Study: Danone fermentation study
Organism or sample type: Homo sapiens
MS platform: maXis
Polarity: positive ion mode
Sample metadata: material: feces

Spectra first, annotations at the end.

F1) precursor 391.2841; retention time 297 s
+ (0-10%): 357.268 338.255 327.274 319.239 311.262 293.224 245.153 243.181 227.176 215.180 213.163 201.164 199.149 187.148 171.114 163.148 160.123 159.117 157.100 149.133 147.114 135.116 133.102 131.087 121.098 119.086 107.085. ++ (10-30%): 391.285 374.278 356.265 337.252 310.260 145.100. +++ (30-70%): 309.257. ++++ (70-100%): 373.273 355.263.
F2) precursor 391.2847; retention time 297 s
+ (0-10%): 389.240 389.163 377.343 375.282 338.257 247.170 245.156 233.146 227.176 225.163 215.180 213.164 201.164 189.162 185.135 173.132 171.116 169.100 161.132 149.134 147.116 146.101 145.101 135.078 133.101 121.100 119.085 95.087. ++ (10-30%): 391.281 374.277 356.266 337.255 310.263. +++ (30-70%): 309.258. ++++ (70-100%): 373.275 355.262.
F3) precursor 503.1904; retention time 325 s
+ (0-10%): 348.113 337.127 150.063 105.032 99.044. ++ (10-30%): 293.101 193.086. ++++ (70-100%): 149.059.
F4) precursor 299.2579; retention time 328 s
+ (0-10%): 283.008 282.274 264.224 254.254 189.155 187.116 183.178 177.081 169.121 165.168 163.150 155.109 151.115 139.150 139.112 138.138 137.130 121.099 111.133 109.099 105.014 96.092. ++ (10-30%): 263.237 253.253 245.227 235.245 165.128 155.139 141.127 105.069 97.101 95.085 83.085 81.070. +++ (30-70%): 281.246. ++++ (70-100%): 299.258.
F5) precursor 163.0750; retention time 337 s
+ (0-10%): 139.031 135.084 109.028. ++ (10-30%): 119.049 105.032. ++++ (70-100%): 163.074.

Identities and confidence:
F1 (391.2841): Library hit: 12-Ketolithocholic acid; C24H38O4; [M+H]+; C12(C)CCC(O)CC1CCC1C2CC(=O)C2(C)C(C(C)CCC(=O)O)CCC12.
Assigned peaks: 145.100 C11H13+; 163.148 C12H19+; 199.149 C15H19+ (loss of C9H20O4); 201.164 C15H21+ (loss of C9H18O4); 213.163 C16H21+ (loss of C8H18O4); 215.180 C16H23+ (loss of C8H16O4); 245.153 C16H21O2+ (loss of C8H18O2); 309.257 C23H33+ (loss of CH6O4); 337.252 C24H33O+ (loss of 3 H2O); 355.263 C24H35O2+ (loss of 2 H2O); 373.273 C24H37O3+ (loss of H2O); 391.285 C24H39O4+ (precursor)
F2 (391.2847): Tentative: 12-Ketolithocholic acid (C24H38O4, [M+H]+), CC(CCC(=O)O)C1CCC2C3CCC4CC(O)CCC4(C)C3CC(=O)C12C, or a close isomer.
Assigned peaks: 145.101 C11H13+; 161.132 C12H17+; 201.164 C15H21+ (loss of C9H18O4); 213.164 C16H21+ (loss of C8H18O4); 215.180 C16H23+ (loss of C8H16O4); 309.258 C23H33+ (loss of CH6O4); 355.262 C24H35O2+ (loss of 2 H2O); 373.275 C24H37O3+ (loss of H2O); 391.281 C24H39O4+ (precursor)
F3 (503.1904): C26H31O10+; most likely C26H30O10 as [M+H]+. No structure assigned. Likely class: Benzene and substituted derivatives. Estimated probability 0.99.
Assigned peaks: 99.044 C5H7O2+; 149.059 C9H9O2+; 193.086 C11H13O3+; 293.101 C15H17O6+; 337.127 C17H21O7+ (loss of C9H10O3)
Possible structures for C26H30O10 [M+H]+ (probability): O=C(CCC(=O)OCCOCCOC(=O)c1ccccc1)OCCOCCOC(=O)c1ccccc1 (in silico) 22%; none of these 78%
F4 (299.2579): Composition C18H35O3+; not identified further.
Assigned peaks: 81.070 C6H9+; 83.085 C6H11+; 95.085 C7H11+; 97.101 C7H13+; 105.069 C8H9+ (loss of C10H26O3); 139.112 C9H15O+ (loss of C9H20O2); 141.127 C9H17O+ (loss of C9H18O2); 169.121 C10H17O2+ (loss of C8H18O); 245.227 C18H29+ (loss of 3 H2O); 253.253 C17H33O+ (loss of CH2O2); 263.237 C18H31O+ (loss of 2 H2O); 281.246 C18H33O2+ (loss of H2O); 299.258 C18H35O3+ (precursor)
Possible structures for C18H34O3 [M+H]+ (probability): FA 18:1+1O, CCCCCCCCC1OC1CCCCCCCC(=O)O 30%; none of these 70%
F5 (163.0750): C10H11O2+; most likely C10H10O2 as [M+H]+. No structure assigned.
Assigned peaks: 109.028 C6H5O2+ (loss of C4H6); 119.049 C8H7O+ (loss of C2H4O); 163.074 C10H11O2+ (precursor)
Possible structures for C10H10O2 [M+H]+ (probability): Allyl benzoate, C=CCOC(=O)c1ccccc1 26%; 1-(3a,7a-dihydro-1-benzofuran-5-yl)ethanone, CC(=O)C1=CC2C=COC2C=C1 4%; Spiro[bicyclo[4.2.0]octa-1,3,5-triene-7,2'-[1,3]dioxolane], c1ccc2c(c1)CC21OCCO1 4%; none of these 66%
